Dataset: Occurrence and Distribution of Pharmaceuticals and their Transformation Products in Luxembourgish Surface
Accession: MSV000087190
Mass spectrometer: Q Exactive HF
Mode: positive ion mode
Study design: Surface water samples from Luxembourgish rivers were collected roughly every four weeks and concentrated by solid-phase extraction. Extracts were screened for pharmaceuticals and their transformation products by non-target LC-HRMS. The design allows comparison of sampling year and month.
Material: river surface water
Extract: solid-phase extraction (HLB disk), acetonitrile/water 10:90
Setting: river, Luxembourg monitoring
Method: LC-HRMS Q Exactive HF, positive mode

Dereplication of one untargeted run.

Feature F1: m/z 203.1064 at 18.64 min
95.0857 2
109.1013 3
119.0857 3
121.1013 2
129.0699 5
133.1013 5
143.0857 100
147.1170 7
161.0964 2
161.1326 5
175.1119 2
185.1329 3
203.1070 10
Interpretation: The ion is C13H15O2+. (p = 0.99).
Annotated peaks: 203.1070 = C13H15O2+ (precursor); 147.1170 = C11H15+ loss of C2O2; 143.0857 = C11H11+ loss of C2H4O2; 133.1013 = C10H13+ loss of C3H2O2; 129.0699 = C10H9+ loss of C3H6O2

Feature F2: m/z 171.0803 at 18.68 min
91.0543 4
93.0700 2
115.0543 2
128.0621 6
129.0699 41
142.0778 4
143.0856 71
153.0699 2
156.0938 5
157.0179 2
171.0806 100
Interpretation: The ion is C12H11O+. (p = 1.00).
Annotated peaks: 171.0806 = C12H11O+ (precursor); 143.0856 = C11H11+ loss of CO; 129.0699 = C10H9+ loss of C2H2O; 91.0543 = C7H7+ loss of C5H4O

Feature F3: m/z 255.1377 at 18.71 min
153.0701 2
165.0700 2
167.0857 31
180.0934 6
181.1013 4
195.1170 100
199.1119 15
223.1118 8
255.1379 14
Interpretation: The ion is C17H19O2+. (p = 0.99).
Annotated peaks: 255.1379 = C17H19O2+ (precursor); 223.1118 = C16H15O+ loss of CH4O; 199.1119 = C14H15O+ loss of C3H4O; 195.1170 = C15H15+ loss of C2H4O2; 181.1013 = C14H13+ loss of C3H6O2; 167.0857 = C13H11+ loss of C4H8O2

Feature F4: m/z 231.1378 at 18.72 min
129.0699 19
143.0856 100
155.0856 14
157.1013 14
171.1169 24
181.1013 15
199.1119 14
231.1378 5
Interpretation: The ion is C15H19O2+. (p = 0.99).
Annotated peaks: 231.1378 = C15H19O2+ (precursor); 199.1119 = C14H15O+ loss of CH4O; 181.1013 = C14H13+ loss of CH6O2; 171.1169 = C13H15+ loss of C2H4O2; 157.1013 = C12H13+ loss of C3H6O2; 155.0856 = C12H11+ loss of C3H8O2; 143.0856 = C11H11+ loss of C4H8O2; 129.0699 = C10H9+ loss of C5H10O2

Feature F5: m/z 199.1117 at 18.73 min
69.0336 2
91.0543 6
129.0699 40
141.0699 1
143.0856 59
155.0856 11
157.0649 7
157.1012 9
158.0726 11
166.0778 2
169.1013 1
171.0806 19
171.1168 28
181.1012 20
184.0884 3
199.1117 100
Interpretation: The ion is C14H15O+. (p = 1.00).
Annotated peaks: 199.1117 = C14H15O+ (precursor); 181.1012 = C14H13+ loss of H2O; 171.1168 = C13H15+ loss of CO; 171.0806 = C12H11O+ loss of C2H4; 158.0726 = C11H10O+•; 157.1012 = C12H13+ loss of C2H2O; 157.0649 = C11H9O+ loss of C3H6; 155.0856 = C12H11+ loss of C2H4O; 143.0856 = C11H11+ loss of C3H4O; 129.0699 = C10H9+ loss of C4H6O; 91.0543 = C7H7+ loss of C7H8O

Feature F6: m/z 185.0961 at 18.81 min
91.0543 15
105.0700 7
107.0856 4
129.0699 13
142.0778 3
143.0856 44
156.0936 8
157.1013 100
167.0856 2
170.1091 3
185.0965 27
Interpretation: The ion is C13H13O+. (p = 0.99).
Annotated peaks: 185.0965 = C13H13O+ (precursor); 157.1013 = C12H13+ loss of CO; 143.0856 = C11H11+ loss of C2H2O; 129.0699 = C10H9+ loss of C3H4O; 105.0700 = C8H9+ loss of C5H4O; 91.0543 = C7H7+ loss of C6H6O

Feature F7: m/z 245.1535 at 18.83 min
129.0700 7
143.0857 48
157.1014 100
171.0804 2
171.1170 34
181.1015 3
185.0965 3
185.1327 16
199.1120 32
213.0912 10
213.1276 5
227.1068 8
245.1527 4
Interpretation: The ion is C16H21O2+. (p = 1.00).
Annotated peaks: 245.1527 = C16H21O2+ (precursor); 213.1276 = C15H17O+ loss of CH4O; 199.1120 = C14H15O+ loss of C2H6O; 185.1327 = C14H17+ loss of C2H4O2; 171.1170 = C13H15+ loss of C3H6O2; 157.1014 = C12H13+ loss of C4H8O2; 143.0857 = C11H11+ loss of C5H10O2; 129.0700 = C10H9+ loss of C6H12O2

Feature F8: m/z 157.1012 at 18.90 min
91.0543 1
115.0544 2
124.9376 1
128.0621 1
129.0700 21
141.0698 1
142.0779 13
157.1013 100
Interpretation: The ion is C12H13+. (p = 1.00).
Annotated peaks: 157.1013 = C12H13+ (precursor); 142.0779 = C11H10+•; 129.0700 = C10H9+ loss of C2H4; 115.0544 = C9H7+ loss of C3H6

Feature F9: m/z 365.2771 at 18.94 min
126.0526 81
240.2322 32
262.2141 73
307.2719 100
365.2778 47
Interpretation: [M+Na]+ of C19H38N2O3: Lauramidopropyl betaine, CCCCCCCCCCCC(=O)NCCC[N+](C)(C)CC(=O)[O-], or an isomer much like it. Likely class: Carboxylic acids and derivatives. (p = 0.94).
Annotated peaks: 365.2778 = C19H38N2NaO3+ (precursor); 307.2719 = C17H36N2NaO+ loss of C2H2O2; 262.2141 = C15H29NNaO+ loss of C4H9NO2; 240.2322 = C15H30NO+ loss of C4H8NNaO2; 126.0526 = C4H9NNaO2+
Structure candidates for C19H38N2O3 [M+Na]+, most likely first: Lauramidopropyl betaine, CCCCCCCCCCCC(=O)NCCC[N+](C)(C)CC(=O)[O-], p=94%; other, p=6%

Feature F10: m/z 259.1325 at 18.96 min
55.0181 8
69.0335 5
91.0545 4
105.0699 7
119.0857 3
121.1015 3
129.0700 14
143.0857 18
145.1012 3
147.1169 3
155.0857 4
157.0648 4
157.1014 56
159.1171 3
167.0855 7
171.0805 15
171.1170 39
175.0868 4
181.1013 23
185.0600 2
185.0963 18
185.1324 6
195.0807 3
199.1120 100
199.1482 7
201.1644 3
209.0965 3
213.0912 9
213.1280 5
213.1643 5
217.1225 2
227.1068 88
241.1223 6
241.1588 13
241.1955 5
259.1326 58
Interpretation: The ion is C16H19O3+. (p = 1.00).
Annotated peaks: 259.1326 = C16H19O3+ (precursor); 241.1223 = C16H17O2+ loss of H2O; 227.1068 = C15H15O2+ loss of CH4O; 213.1280 = C15H17O+ loss of CH2O2; 213.0912 = C14H13O2+ loss of C2H6O; 199.1120 = C14H15O+ loss of C2H4O2; 185.1324 = C14H17+ loss of C2H2O3; 185.0963 = C13H13O+ loss of C3H6O2; 181.1013 = C14H13+ loss of C2H6O3; 171.1170 = C13H15+ loss of C3H4O3; 171.0805 = C12H11O+ loss of C4H8O2; 167.0855 = C13H11+ loss of C3H8O3; 157.1014 = C12H13+ loss of C4H6O3; 157.0648 = C11H9O+ loss of C5H10O2; 143.0857 = C11H11+ loss of C5H8O3; 129.0700 = C10H9+ loss of C6H10O3; 105.0699 = C8H9+ loss of C8H10O3; 91.0545 = C7H7+ loss of C9H12O3; 69.0335 = C4H5O+ loss of C12H14O2; 55.0181 = C3H3O+

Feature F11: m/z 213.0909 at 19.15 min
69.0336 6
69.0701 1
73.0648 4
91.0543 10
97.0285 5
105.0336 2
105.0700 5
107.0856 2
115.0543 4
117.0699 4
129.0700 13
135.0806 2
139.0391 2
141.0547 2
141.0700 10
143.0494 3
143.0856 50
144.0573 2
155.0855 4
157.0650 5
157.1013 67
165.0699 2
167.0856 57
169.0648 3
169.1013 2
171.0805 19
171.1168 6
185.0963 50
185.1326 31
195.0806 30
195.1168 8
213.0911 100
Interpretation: The ion is C14H13O2+. (p = 1.00).
Annotated peaks: 213.0911 = C14H13O2+ (precursor); 195.0806 = C14H11O+ loss of H2O; 185.0963 = C13H13O+ loss of CO; 171.0805 = C12H11O+ loss of C2H2O; 169.0648 = C12H9O+ loss of C2H4O; 167.0856 = C13H11+ loss of CH2O2; 157.1013 = C12H13+ loss of C2O2; 157.0650 = C11H9O+ loss of C3H4O; 155.0855 = C12H11+ loss of C2H2O2; 143.0856 = C11H11+ loss of C3H2O2; 141.0700 = C11H9+ loss of C3H4O2; 129.0700 = C10H9+ loss of C4H4O2; 117.0699 = C9H9+ loss of C5H4O2; 115.0543 = C9H7+ loss of C5H6O2; 105.0700 = C8H9+ loss of C6H4O2; 97.0285 = C5H5O2+ loss of C9H8; 91.0543 = C7H7+ loss of C7H6O2; 69.0336 = C4H5O+ loss of C10H8O

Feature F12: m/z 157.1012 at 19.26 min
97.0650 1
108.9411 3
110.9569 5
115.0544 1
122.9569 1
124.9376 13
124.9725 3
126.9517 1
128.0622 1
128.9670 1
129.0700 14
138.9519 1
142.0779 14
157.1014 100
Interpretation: The ion is C12H13+. (p = 1.00).
Annotated peaks: 157.1014 = C12H13+ (precursor); 142.0779 = C11H10+•; 129.0700 = C10H9+ loss of C2H4; 115.0544 = C9H7+ loss of C3H6
